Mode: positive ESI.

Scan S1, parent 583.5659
(57.0336 104) "C3H5O+";(57.0700 195) "C4H9+";(71.0854 161) "C5H11+";(83.0852 38);(85.1008 122) "C6H13+";(95.0853 35);(173.8765 34);(313.2726 1000) "C19H37O3+";(525.5917 46);(565.5533 208) "C37H73O3+ (loss of H2O)"
Annotation: Ion formula C37H75O4+; adduct and structure open. Likely class: Glycerolipids. (p = 1.00).

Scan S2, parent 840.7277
(108.0726 233);(187.0042 217);(264.2690 424);(292.2998 1000) "C20H38N+";(822.7113 345)
Annotation: Fragments are those of a hexosylceramide. Mass fits HexCer 44:1;O2, C50H97NO8, as [M+H]+.

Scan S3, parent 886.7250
(124.0414 77);(184.0726 1000) "C5H15NO4P+";(281.3238 95);(421.9957 97);(603.6600 93);(721.7420 107) "C48H97O3+";(774.2258 99);(796.1796 99);(840.4349 92)
Annotation: Lipid: PC 43:1 (C51H100NO8P, [M+H]+).

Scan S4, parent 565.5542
(57.0337 397) "C3H5O+";(57.0700 903) "C4H9+";(71.0853 1000) "C5H11+";(85.1011 611) "C6H13+";(97.8923 211);(99.9967 173);(150.1274 188);(324.2272 196);(362.7807 215);(565.5516 840) "C37H73O3+ precursor"
Annotation: Ion formula C37H73O3+; adduct and structure open. This ion alone may not settle the call. (p = 0.91).

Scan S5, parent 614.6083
(53.9088 68);(57.0701 110) "C4H9+";(71.0853 230) "C5H11+";(72.9430 63);(183.0274 81);(227.0154 101);(313.2725 1000) "C19H37O3+";(327.2874 472) "C20H39O3+";(571.0667 108);(579.5690 537) "C38H75O3+ (loss of H2O + NH3)"
Annotation: Likely formula C38H76O4 ([M+NH4]+, ion C38H80NO4+). Likely class: Glycerolipids. (p = 0.98).

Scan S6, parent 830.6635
(104.9943 34);(109.1013 39);(184.0727 970) "C5H15NO4P+";(239.2239 41);(320.9195 42);(334.1149 40);(422.7715 42);(602.8298 48);(689.5351 67);(689.6423 1000) "C45H85O4+"
(697.2145 48)
Annotation: Ion formula C47H93NO8P+; adduct and structure open. Likely class: Glycerophospholipids. (p = 0.97).

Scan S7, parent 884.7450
(112.0084 42);(143.0036 46);(184.0727 1000) "C5H15NO4P+";(262.2586 45);(268.9128 45);(884.7424 65) "C52H103NO7P+ precursor"
Annotation: Level 3: PC O-44:2 | C52H102NO7P | [M+H]+. Only the total of carbons and double bonds is known.

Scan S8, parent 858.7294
(184.0728 1000) "C5H15NO4P+";(858.7266 82) "C50H101NO7P+ precursor"
Annotation: Lipid PC O-42:1 (C50H100NO7P, [M+H]+); chains and positions are not fixed. (p = 1.00).

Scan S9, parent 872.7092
(184.0727 1000) "C5H15NO4P+";(872.7063 90) "C50H99NO8P+ precursor"
Annotation: Likely formula C50H98NO8P ([M+H]+, ion C50H99NO8P+). Likely class: Glycerophospholipids. (p = 1.00).

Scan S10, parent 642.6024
(57.0700 57) "C4H9+";(59.0605 582);(60.0556 55);(60.0638 39);(66.9701 30);(71.0852 31);(85.1006 57) "C6H13+";(95.0851 68) "C7H11+";(109.1013 42) "C8H13+";(116.8786 32)
(313.2725 552) "C19H37O3+";(341.3034 652) "C21H41O3+";(369.3347 524) "C23H45O3+";(607.5644 1000) "C39H75O4+ (loss of H2O + NH3)"
Annotation: DG 36:0, C39H76O5, [M+NH4]+; diacylglycerol by its class-specific fragments. Sum composition; the individual chains are not resolved.

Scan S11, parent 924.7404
(131.0226 117);(158.0224 137);(184.0724 1000) "C5H15NO4P+";(516.5421 134);(599.1543 139)
Annotation: Level 3: PC 46:3 | C54H102NO8P | [M+H]+.

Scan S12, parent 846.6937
(184.0727 1000) "C5H15NO4P+";(846.6940 81) "C48H97NO8P+ precursor"
Annotation: Lipid PC 40:0 (C48H96NO8P, [M+H]+); chains and positions are not fixed. (p = 1.00).

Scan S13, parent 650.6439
(60.0445 43) "C2H6NO+";(266.2842 85) "C18H36N+";(284.2939 213) "C18H38NO+";(302.3032 113) "C18H40NO2+";(614.6183 56);(632.6318 1000) "C42H82NO2+ (loss of H2O)";(650.6402 137) "C42H84NO3+ precursor"
Annotation: Ion formula C42H84NO3+; adduct and structure open. Likely class: Sphingolipids. (p = 1.00).

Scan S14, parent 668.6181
(59.0604 71);(81.0695 75) "C6H9+";(95.0850 87) "C7H11+";(100.9277 57);(207.2122 68);(285.2411 83) "C17H33O3+";(313.2720 891) "C19H37O3+";(321.3146 80) "C22H41O+";(341.3051 299) "C21H41O3+";(367.3185 297) "C23H43O3+"
(395.3500 732) "C25H47O3+";(418.2697 62);(460.8542 69);(507.4011 68);(633.5779 1000) "C41H77O4+ (loss of H2O + NH3)"
Annotation: DG 38:1, C41H78O5, [M+NH4]+; diacylglycerol by its class-specific fragments.

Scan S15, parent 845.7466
(184.0728 1000) "C5H15NO4P+";(313.2727 63) "C19H37O3+";(314.2760 43);(421.6680 31);(648.6281 59) "C42H82NO3+"
Annotation: Lipid: SM 44:0;O2 (C49H101N2O6P, [M+H]+).

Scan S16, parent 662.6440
(181.9259 108);(252.2677 163) "C17H34N+";(262.7550 114);(264.2668 1000) "C18H34N+";(278.2826 352) "C19H36N+";(474.3798 146);(497.3089 108);(644.6289 433);(651.1052 117)
Annotation: Likely formula C43H83NO3 ([M+H]+, ion C43H84NO3+). Likely class: Sphingolipids. (p = 0.97).

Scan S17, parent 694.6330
(56.0610 258);(79.8901 262);(111.9234 253);(298.8054 246);(305.6927 262);(339.2886 591) "C21H39O3+";(395.3509 395) "C25H47O3+";(438.9250 324);(657.3084 294);(659.5928 1000) "C43H79O4+ (loss of H2O + NH3)"
(672.5189 349)
Annotation: Head-group and chain ions give diacylglycerol: DG 18:1_22:1, C43H80O5, [M+NH4]+.

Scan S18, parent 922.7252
(142.9480 164);(184.0729 1000) "C5H15NO4P+";(203.0668 115) "C5H16O6P+";(372.8660 117);(399.6650 135)
Annotation: phosphatidylcholine; PC 46:4; C54H100NO8P; [M+H]+.

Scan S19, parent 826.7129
(85.9546 330);(85.9602 255);(175.8992 265);(264.2673 1000) "C18H34N+";(278.2825 708) "C19H36N+";(407.9804 364);(646.6432 770);(808.7014 398) "C49H94NO7+ (loss of H2O)"
Annotation: HexCer 43:1;O2, C49H95NO8, [M+H]+; hexosylceramide by its class-specific fragments.

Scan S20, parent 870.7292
(63.0950 52);(184.0728 1000) "C5H15NO4P+";(196.1178 67);(457.9572 71);(585.5519 65);(642.6768 77)
Annotation: Ion formula probably C51H101NO7P+. Likely class: Glycerophospholipids. (p = 0.82).

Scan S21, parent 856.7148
(89.0448 33);(184.0727 1000) "C5H15NO4P+";(328.0368 37);(381.1015 39);(713.3494 45);(714.4924 42);(739.2191 40);(772.4332 41);(856.7027 93) "C50H99NO7P+ precursor"
Annotation: Level 3: PC O-42:2 | C50H98NO7P | [M+H]+.

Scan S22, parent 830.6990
(184.0727 1000) "C5H15NO4P+";(830.6964 70) "C48H97NO7P+ precursor"
Annotation: Lipid PC O-40:1 (C48H96NO7P, [M+H]+); chains and positions are not fixed. (p = 0.95).

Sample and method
Sample origin: Homo sapiens
Acquired on: Thermo Q Exactive Orbitrap
Preparation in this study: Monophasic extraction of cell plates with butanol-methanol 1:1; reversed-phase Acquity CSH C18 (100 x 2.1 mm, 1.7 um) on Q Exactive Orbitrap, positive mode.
Extract: butanol-methanol 1:1
Material: prostate cancer cells
Genotype: empty vector control
Strain: CWR22res
Run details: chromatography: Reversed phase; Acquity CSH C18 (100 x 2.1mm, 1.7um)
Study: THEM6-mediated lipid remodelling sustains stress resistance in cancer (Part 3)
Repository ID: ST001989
